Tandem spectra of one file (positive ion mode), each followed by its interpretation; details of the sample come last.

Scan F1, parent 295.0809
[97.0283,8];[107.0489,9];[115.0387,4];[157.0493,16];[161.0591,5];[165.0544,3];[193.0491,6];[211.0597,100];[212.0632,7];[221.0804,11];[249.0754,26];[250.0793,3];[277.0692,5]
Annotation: Ion formula C14H15O7+; adduct and structure open. Elutes at 8.2 min.

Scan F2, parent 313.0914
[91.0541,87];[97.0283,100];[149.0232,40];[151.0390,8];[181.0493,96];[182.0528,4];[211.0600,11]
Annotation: Assigned ions: 181.0493 C9H9O4+, 97.0283 C5H5O2+. Tentative composition C14H17O8+. Elutes at 8.2 min.

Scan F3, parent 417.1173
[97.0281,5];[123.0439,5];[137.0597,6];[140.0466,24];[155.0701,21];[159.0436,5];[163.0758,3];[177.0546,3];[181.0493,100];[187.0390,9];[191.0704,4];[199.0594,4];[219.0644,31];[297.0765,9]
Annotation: Ion C21H21O9+, likely [M+H]+ of C21H20O9; structure open. Elutes at 8.2 min.

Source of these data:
The study covers: Aspergillaceae sp., Meruliaceae sp.
Mass spectrometer: Q Exactive Plus
This injection: extract: 50/50 methanol/water; material: unwetted wood shavings
Data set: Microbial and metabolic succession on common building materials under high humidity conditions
